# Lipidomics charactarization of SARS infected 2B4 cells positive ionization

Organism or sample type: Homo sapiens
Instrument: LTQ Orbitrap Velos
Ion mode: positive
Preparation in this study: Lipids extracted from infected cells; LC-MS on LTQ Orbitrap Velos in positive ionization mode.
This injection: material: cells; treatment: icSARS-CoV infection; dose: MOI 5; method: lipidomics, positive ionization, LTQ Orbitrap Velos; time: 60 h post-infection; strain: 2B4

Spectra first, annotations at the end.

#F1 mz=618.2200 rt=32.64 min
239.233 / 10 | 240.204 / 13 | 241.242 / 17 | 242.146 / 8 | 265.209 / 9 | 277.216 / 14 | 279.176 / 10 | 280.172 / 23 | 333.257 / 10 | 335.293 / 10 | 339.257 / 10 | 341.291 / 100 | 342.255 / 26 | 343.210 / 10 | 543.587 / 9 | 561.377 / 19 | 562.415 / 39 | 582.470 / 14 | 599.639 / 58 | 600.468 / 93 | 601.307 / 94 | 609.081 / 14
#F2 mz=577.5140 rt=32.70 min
93.069 / 12 C7H9+ | 95.085 / 100 C7H11+ | 97.100 / 44 C7H13+ | 107.085 / 11 C8H11+ | 109.100 / 66 C8H13+ | 111.116 / 16 C8H15+ | 121.100 / 39 C9H13+ | 123.116 / 31 C9H15+ | 125.131 / 5 C9H17+ | 135.116 / 34 C10H15+ | 137.131 / 14 C10H17+ | 149.131 / 14 C11H17+ | 151.147 / 7 C11H19+ | 163.146 / 7 C12H19+ | 165.162 / 6 C12H21+ | 184.072 / 5 | 239.235 / 11 C16H31O+ | 247.240 / 9 C18H31+ | 265.250 / 17 C18H33O+ | 465.213 / 5 | 577.514 / 56 C37H69O4+ precursor
#F3 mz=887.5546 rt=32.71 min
184.072 / 7 | 283.016 / 100 C6H13NaO9P+ | 341.302 / 10 C21H41O3+ | 605.544 / 15 | 627.522 / 6
#F4 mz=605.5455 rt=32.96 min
93.069 / 7 C7H9+ | 95.085 / 68 C7H11+ | 97.101 / 35 C7H13+ | 107.085 / 7 C8H11+ | 109.100 / 46 C8H13+ | 111.116 / 19 C8H15+ | 121.100 / 26 C9H13+ | 123.116 / 24 C9H15+ | 125.131 / 3 C9H17+ | 135.116 / 23 C10H15+ | 137.131 / 10 C10H17+ | 149.131 / 12 C11H17+ | 151.147 / 6 C11H19+ | 153.126 / 3 C10H17O+ | 163.147 / 5 C12H19+ | 165.162 / 5 C12H21+ | 247.240 / 11 C18H31+ | 265.251 / 23 C18H33O+ | 267.266 / 9 C18H35O+ | 605.545 / 100 C39H73O4+ precursor
#F5 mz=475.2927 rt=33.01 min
251.045 / 14 C12H12O4P+ | 307.107 / 67 C16H20O4P+ | 363.169 / 100 C20H28O4P+ | 419.231 / 43 C24H36O4P+ (C4H8 lost) | 419.303 / 5 | 475.286 / 4
#F6 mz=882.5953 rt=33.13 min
144.152 / 5 | 157.173 / 5 | 177.802 / 5 | 184.072 / 100 C5H15NO4P+ | 283.016 / 49 | 390.027 / 5 | 424.716 / 6 | 511.947 / 6 | 882.592 / 22 C52H85NO8P+ precursor
#F7 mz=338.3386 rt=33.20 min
95.085 / 16 C7H11+ | 97.100 / 23 C7H13+ | 100.075 / 8 C5H10NO+ | 109.100 / 15 C8H13+ | 111.080 / 8 C7H11O+ | 111.116 / 16 C8H15+ | 114.090 / 15 C6H12NO+ | 121.100 / 12 C9H13+ | 123.116 / 11 C9H15+ | 125.095 / 8 C8H13O+ | 128.106 / 12 C7H14NO+ | 135.116 / 19 C10H15+ | 139.110 / 7 C9H15O+ | 142.121 / 9 C8H16NO+ | 149.131 / 18 C11H17+ | 156.137 / 7 C9H18NO+ | 163.147 / 12 C12H19+ | 170.152 / 6 C10H20NO+ | 177.162 / 7 C13H21+ | 303.302 / 46 C22H39+ (H2O + NH3 lost) | 321.312 / 42 C22H41O+ (NH3 lost) | 338.339 / 100 C22H44NO+ precursor
#F8 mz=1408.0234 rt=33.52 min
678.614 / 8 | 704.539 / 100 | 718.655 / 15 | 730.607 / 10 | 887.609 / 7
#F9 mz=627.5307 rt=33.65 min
91.054 / 21 C7H7+ | 93.069 / 16 C7H9+ | 95.085 / 40 C7H11+ | 97.100 / 13 C7H13+ | 105.069 / 20 C8H9+ | 107.085 / 10 C8H11+ | 109.100 / 24 C8H13+ | 111.116 / 7 C8H15+ | 117.069 / 10 C9H9+ | 119.085 / 28 C9H11+ | 121.100 / 11 C9H13+ | 123.116 / 14 C9H15+ | 131.084 / 11 C10H11+ | 133.100 / 19 C10H13+ | 135.116 / 7 C10H15+ | 137.131 / 6 C10H17+ | 145.100 / 7 C11H13+ | 147.116 / 11 C11H15+ | 203.178 / 18 C15H23+ | 341.302 / 100 C21H41O3+ | 395.312 / 9 C24H43O4+ | 627.530 / 22 C41H71O4+ precursor
#F10 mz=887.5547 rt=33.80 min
95.085 / 4 C7H11+ | 184.072 / 12 C9H12O4+• | 283.017 / 100 C6H13NaO9P+ | 341.300 / 6 | 605.545 / 17 | 627.533 / 5
#F11 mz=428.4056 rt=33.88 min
185.152 / 82 C11H21O2+ | 270.277 / 72 C17H36NO+ | 428.406 / 100 C26H54NO3+ precursor
#F12 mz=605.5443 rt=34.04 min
93.069 / 7 C7H9+ | 95.085 / 70 C7H11+ | 97.101 / 36 C7H13+ | 107.085 / 8 C8H11+ | 109.100 / 48 C8H13+ | 111.116 / 18 C8H15+ | 121.100 / 28 C9H13+ | 123.116 / 25 C9H15+ | 125.131 / 4 C9H17+ | 135.116 / 25 C10H15+ | 137.131 / 12 C10H17+ | 149.131 / 12 C11H17+ | 151.147 / 5 C11H19+ | 153.126 / 4 C10H17O+ | 163.147 / 6 C12H19+ | 165.162 / 4 C12H21+ | 247.240 / 10 C18H31+ | 249.256 / 4 C18H33+ | 265.251 / 22 C18H33O+ | 267.266 / 7 C18H35O+ | 549.309 / 7 | 605.545 / 100 C39H73O4+ precursor
#F13 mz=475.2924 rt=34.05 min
251.045 / 16 C12H12O4P+ | 307.107 / 38 C16H20O4P+ | 363.169 / 59 C20H28O4P+ | 419.231 / 100 C24H36O4P+ (C4H8 lost)
#F14 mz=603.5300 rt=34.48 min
93.069 / 16 C7H9+ | 95.085 / 84 C7H11+ | 97.100 / 39 C7H13+ | 107.085 / 15 C8H11+ | 109.100 / 53 C8H13+ | 111.116 / 18 C8H15+ | 121.100 / 44 C9H13+ | 123.116 / 28 C9H15+ | 133.100 / 4 C10H13+ | 135.116 / 40 C10H15+ | 137.131 / 10 C10H17+ | 149.131 / 21 C11H17+ | 151.147 / 8 C11H19+ | 153.126 / 5 C10H17O+ | 163.147 / 9 C12H19+ | 165.162 / 8 C12H21+ | 177.162 / 5 C13H21+ | 233.149 / 5 | 247.240 / 15 C18H31+ | 263.235 / 7 C18H31O+ | 265.250 / 33 C18H33O+ | 603.528 / 100 C39H71O4+ precursor
#F15 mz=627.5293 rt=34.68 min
91.054 / 19 C7H7+ | 93.069 / 17 C7H9+ | 95.085 / 46 C7H11+ | 97.100 / 13 C7H13+ | 105.069 / 19 C8H9+ | 107.085 / 10 C8H11+ | 109.100 / 20 C8H13+ | 111.116 / 7 C8H15+ | 117.069 / 7 C9H9+ | 119.085 / 26 C9H11+ | 121.100 / 13 C9H13+ | 123.116 / 13 C9H15+ | 131.084 / 11 C10H11+ | 133.100 / 20 C10H13+ | 135.116 / 6 C10H15+ | 145.100 / 7 C11H13+ | 147.115 / 10 C11H15+ | 157.100 / 7 C12H13+ | 203.178 / 18 C15H23+ | 341.302 / 100 C21H41O3+ | 395.312 / 7 C24H43O4+ | 627.530 / 22 C41H71O4+ precursor
#F16 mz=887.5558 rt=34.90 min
184.072 / 13 C9H12O4+• | 283.017 / 100 C6H13NaO9P+ | 341.303 / 4 C21H41O3+ | 605.544 / 18 | 627.524 / 4
#F17 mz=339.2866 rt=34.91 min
93.069 / 9 C7H9+ | 95.085 / 32 C7H11+ | 97.064 / 6 C6H9O+ | 97.101 / 28 C7H13+ | 107.085 / 11 C8H11+ | 109.100 / 22 C8H13+ | 111.080 / 6 C7H11O+ | 111.116 / 13 C8H15+ | 121.100 / 26 C9H13+ | 123.116 / 10 C9H15+ | 125.095 / 6 C8H13O+ | 135.116 / 28 C10H15+ | 139.111 / 6 C9H15O+ | 149.131 / 15 C11H17+ | 153.126 / 4 C10H17O+ | 163.147 / 8 C12H19+ | 177.162 / 4 C13H21+ | 247.240 / 6 C18H31+ (C3H8O3 lost) | 265.250 / 6 C18H33O+ (C3H6O2 lost) | 303.302 / 6 | 321.313 / 4 | 339.287 / 100 C21H39O3+ precursor
#F18 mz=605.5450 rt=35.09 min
93.069 / 16 C7H9+ | 95.085 / 100 C7H11+ | 97.100 / 53 C7H13+ | 107.085 / 16 C8H11+ | 109.100 / 62 C8H13+ | 111.116 / 19 C8H15+ | 121.100 / 40 C9H13+ | 123.116 / 27 C9H15+ | 135.116 / 35 C10H15+ | 137.131 / 9 C10H17+ | 149.131 / 14 C11H17+ | 151.147 / 7 C11H19+ | 163.147 / 5 C12H19+ | 165.162 / 4 C12H21+ | 247.240 / 5 C18H31+ | 265.251 / 8 C18H33O+ | 549.308 / 10 | 605.546 / 11 C39H73O4+ precursor
#F19 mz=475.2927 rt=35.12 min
251.044 / 8 C12H12O4P+ | 307.107 / 48 C16H20O4P+ | 363.169 / 100 C20H28O4P+ | 419.231 / 44 C24H36O4P+ (C4H8 lost)
#F20 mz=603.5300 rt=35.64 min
91.054 / 4 C7H7+ | 93.069 / 26 C7H9+ | 95.085 / 100 C7H11+ | 97.064 / 4 C6H9O+ | 97.101 / 41 C7H13+ | 107.085 / 21 C8H11+ | 109.100 / 58 C8H13+ | 111.116 / 17 C8H15+ | 119.085 / 5 C9H11+ | 121.100 / 47 C9H13+ | 123.116 / 24 C9H15+ | 133.100 / 6 C10H13+ | 135.116 / 42 C10H15+ | 137.131 / 9 C10H17+ | 149.131 / 22 C11H17+ | 151.147 / 6 C11H19+ | 163.147 / 8 C12H19+ | 247.240 / 5 C18H31+ | 265.250 / 7 C18H33O+ | 603.532 / 7 C39H71O4+ precursor

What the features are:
F1 (618.2200): No confident match or formula.
F2 (577.5140): The ion is C37H69O4+.
F3 (887.5546): C45H85NaO13P+; most likely C45H85O13P as [M+Na]+. No structure assigned.
F4 (605.5455): C39H73O4+; most likely C39H74O5 as [M+H-H2O]+. No structure assigned.
F5 (475.2927): C28H44O4P+; most likely C28H43O4P as [M+H]+. No structure assigned.
Possible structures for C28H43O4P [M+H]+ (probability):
- bis(2,4-ditert-butylphenyl) hydrogen phosphate, CC(C)(C)c1ccc(OP(=O)(O)Oc2ccc(C(C)(C)C)cc2C(C)(C)C)c(C(C)(C)C)c1, p=36%
- other, p=64%
F6 (882.5953): Level 3: PC 44:10 | C52H84NO8P | [M+H]+. Sum composition; the individual chains are not resolved.
F7 (338.3386): C22H44NO+; most likely C22H43NO as [M+H]+. No structure assigned.
F8 (1408.0234): Unassigned.
F9 (627.5307): C41H71O4+; most likely C41H72O5 as [M+H-H2O]+. No structure assigned.
F10 (887.5547): C45H85NaO13P+; most likely C45H85O13P as [M+Na]+. No structure assigned.
F11 (428.4056): The ion is C26H54NO3+.
F12 (605.5443): C39H73O4+; most likely C39H74O5 as [M+H-H2O]+. No structure assigned.
F13 (475.2924): C28H44O4P+; most likely C28H43O4P as [M+H]+. No structure assigned.
Possible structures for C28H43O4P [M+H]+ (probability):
- bis(2,4-ditert-butylphenyl) hydrogen phosphate, CC(C)(C)c1ccc(OP(=O)(O)Oc2ccc(C(C)(C)C)cc2C(C)(C)C)c(C(C)(C)C)c1, p=35%
- other, p=65%
F14 (603.5300): C39H71O4+; most likely C39H72O5 as [M+H-H2O]+. No structure assigned.
F15 (627.5293): C41H71O4+; most likely C41H72O5 as [M+H-H2O]+. No structure assigned. Class: Glycerolipids.
F16 (887.5558): C45H85NaO13P+; most likely C45H85O13P as [M+Na]+. No structure assigned.
F17 (339.2866): The ion is C21H39O3+.
F18 (605.5450): C39H73O4+; most likely C39H74O5 as [M+H-H2O]+. No structure assigned.
F19 (475.2927): C28H44O4P+; most likely C28H43O4P as [M+H]+. No structure assigned. Class: Organic phosphoric acids and derivatives.
Possible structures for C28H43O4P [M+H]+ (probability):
- bis(2,4-ditert-butylphenyl) hydrogen phosphate, CC(C)(C)c1ccc(OP(=O)(O)Oc2ccc(C(C)(C)C)cc2C(C)(C)C)c(C(C)(C)C)c1, p=36%
- other, p=64%
F20 (603.5300): C39H71O4+; most likely C39H72O5 as [M+H-H2O]+. No structure assigned.
